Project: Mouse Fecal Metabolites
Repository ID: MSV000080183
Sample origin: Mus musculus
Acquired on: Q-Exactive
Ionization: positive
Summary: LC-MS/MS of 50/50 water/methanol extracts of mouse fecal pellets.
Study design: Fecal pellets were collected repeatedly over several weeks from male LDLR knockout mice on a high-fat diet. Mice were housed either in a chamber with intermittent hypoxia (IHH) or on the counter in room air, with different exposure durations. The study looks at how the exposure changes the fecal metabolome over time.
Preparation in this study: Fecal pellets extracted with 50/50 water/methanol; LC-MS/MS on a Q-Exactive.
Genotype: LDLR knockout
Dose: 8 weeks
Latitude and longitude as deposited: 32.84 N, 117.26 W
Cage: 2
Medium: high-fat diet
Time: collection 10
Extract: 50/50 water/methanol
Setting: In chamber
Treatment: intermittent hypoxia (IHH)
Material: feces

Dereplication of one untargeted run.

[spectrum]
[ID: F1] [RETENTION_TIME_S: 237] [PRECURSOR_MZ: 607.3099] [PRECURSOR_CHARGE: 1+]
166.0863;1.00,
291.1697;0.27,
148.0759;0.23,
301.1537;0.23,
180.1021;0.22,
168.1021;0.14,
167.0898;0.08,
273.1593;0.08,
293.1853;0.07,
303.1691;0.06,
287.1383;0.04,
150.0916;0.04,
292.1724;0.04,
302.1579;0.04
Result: Likely formula C33H42N4O7 ([M+H]+, ion C33H43N4O7+).
Peak formulas, by exact mass: 148.0759: C9H10NO+; 166.0863: C9H12NO2+; 168.1021: C9H14NO2+; 180.1021: C10H14NO2+; 273.1593: C16H21N2O2+; 291.1697: C16H23N2O3+; 293.1853: C16H25N2O3+; 301.1537: C17H21N2O3+; 303.1691: C17H23N2O3+

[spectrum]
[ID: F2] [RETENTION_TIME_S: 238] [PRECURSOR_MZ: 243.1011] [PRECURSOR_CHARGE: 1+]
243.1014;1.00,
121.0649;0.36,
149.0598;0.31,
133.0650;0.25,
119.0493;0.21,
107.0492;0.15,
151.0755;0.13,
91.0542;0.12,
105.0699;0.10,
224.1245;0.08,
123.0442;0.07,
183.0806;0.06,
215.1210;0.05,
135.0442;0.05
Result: The ion is C15H15O3+. Class: Stilbenes.
Peak formulas, by exact mass: 91.0542: C7H7+; 105.0699: C8H9+; 107.0492: C7H7O+; 119.0493: C8H7O+; 121.0649: C8H9O+; 123.0442: C7H7O2+; 133.0650: C9H9O+; 135.0442: C8H7O2+; 149.0598: C9H9O2+ loss of C6H6O; 151.0755: C9H11O2+ loss of C6H4O; 183.0806: C13H11O+ loss of C2H4O2; 243.1014: precursor

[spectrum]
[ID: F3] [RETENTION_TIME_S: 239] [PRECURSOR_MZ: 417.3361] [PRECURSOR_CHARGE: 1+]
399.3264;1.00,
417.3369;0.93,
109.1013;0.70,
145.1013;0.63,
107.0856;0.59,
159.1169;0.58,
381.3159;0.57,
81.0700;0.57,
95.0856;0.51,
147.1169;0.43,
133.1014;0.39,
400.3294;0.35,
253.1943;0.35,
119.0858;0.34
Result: The ion is C27H45O3+. Class: Steroids and steroid derivatives.
Peak formulas, by exact mass: 81.0700: C6H9+; 95.0856: C7H11+; 107.0856: C8H11+; 109.1013: C8H13+; 119.0858: C9H11+; 133.1014: C10H13+; 145.1013: C11H13+; 147.1169: C11H15+; 159.1169: C12H15+; 381.3159: C27H41O+ loss of 2 H2O; 399.3264: C27H43O2+ loss of H2O; 417.3369: precursor

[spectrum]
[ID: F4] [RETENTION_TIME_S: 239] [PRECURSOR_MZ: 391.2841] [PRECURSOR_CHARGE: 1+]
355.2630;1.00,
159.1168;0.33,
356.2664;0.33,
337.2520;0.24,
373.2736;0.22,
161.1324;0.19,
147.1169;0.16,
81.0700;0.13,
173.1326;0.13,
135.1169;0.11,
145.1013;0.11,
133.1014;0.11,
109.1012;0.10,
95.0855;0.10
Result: Likely formula C24H38O4 ([M+H]+, ion C24H39O4+). Class: Steroids and steroid derivatives.
Chance of each structure for C24H38O4 [M+H]+: 0.06 3beta,6beta-Dihydroxychol-4-en-24-oic Acid, CC(CCC(=O)O)C1CCC2C3CC(O)C4=CC(O)CCC4(C)C3CCC12C; 0.06 3beta,7beta-Dihydroxychol-5-en-24-oic Acid, CC(CCC(=O)O)C1CCC2C3C(O)C=C4CC(O)CCC4(C)C3CCC12C; 0.88 other
Peak formulas, by exact mass: 81.0700: C6H9+; 95.0855: C7H11+; 109.1012: C8H13+; 133.1014: C10H13+; 135.1169: C10H15+; 145.1013: C11H13+; 147.1169: C11H15+; 159.1168: C12H15+; 161.1324: C12H17+; 173.1326: C13H17+; 337.2520: C24H33O+ loss of 3 H2O; 355.2630: C24H35O2+ loss of 2 H2O; 373.2736: C24H37O3+ loss of H2O

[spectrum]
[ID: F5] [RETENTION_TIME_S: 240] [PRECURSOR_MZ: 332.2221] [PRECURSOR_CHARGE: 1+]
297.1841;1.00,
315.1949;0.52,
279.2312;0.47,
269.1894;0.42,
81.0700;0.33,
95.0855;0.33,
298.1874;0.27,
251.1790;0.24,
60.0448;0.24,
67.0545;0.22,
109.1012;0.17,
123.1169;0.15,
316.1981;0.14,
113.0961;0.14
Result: The ion is C20H30NO3+.
Peak formulas, by exact mass: 67.0545: C5H7+; 81.0700: C6H9+; 95.0855: C7H11+; 109.1012: C8H13+; 113.0961: C7H13O+; 123.1169: C9H15+; 251.1790: C19H23+ loss of CH7NO3; 269.1894: C19H25O+ loss of CH5NO2; 297.1841: C20H25O2+ loss of H2O + NH3; 315.1949: C20H27O3+ loss of NH3

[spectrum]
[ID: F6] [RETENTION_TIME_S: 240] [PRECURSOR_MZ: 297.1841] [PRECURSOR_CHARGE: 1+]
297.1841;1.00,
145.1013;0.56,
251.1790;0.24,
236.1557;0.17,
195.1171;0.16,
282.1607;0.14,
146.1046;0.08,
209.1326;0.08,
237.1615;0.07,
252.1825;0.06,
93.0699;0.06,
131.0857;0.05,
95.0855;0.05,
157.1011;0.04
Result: The ion is C20H25O2+. Class: Prenol lipids.
Peak formulas, by exact mass: 93.0699: C7H9+; 95.0855: C7H11+; 131.0857: C10H11+; 145.1013: C11H13+; 157.1011: C12H13+; 195.1171: C15H15+; 209.1326: C16H17+ loss of C4H8O2; 236.1557: C18H20+•; 251.1790: C19H23+ loss of CH2O2; 282.1607: C19H22O2+•; 297.1841: precursor

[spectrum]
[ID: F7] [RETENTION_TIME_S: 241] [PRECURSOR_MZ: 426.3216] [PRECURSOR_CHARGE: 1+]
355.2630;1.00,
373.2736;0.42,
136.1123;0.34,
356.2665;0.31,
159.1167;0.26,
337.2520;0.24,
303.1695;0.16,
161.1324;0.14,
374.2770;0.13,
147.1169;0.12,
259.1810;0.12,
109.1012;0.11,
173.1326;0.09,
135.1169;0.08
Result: The ion is C24H44NO5+. Class: Steroids and steroid derivatives.
Peak formulas, by exact mass: 109.1012: C8H13+; 135.1169: C10H15+; 147.1169: C11H15+; 159.1167: C12H15+; 161.1324: C12H17+; 173.1326: C13H17+; 337.2520: C24H33O+ loss of H11NO4; 355.2630: C24H35O2+ loss of H9NO3; 373.2736: C24H37O3+ loss of 2 H2O + NH3

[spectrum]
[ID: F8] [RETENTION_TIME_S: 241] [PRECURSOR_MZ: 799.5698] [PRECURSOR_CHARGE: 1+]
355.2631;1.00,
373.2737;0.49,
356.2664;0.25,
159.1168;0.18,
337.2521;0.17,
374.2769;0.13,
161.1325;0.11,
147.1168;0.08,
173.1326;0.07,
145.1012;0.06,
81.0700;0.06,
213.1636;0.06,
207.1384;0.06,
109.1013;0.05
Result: The ion is C48H79O9+. Another ion of the same compound would help confirm this.
Peak formulas, by exact mass: 81.0700: C6H9+; 109.1013: C8H13+; 145.1012: C11H13+; 147.1168: C11H15+; 159.1168: C12H15+; 161.1325: C12H17+; 173.1326: C13H17+; 207.1384: C13H19O2+; 213.1636: C16H21+; 337.2521: C24H33O+; 355.2631: C24H35O2+; 373.2737: C24H37O3+
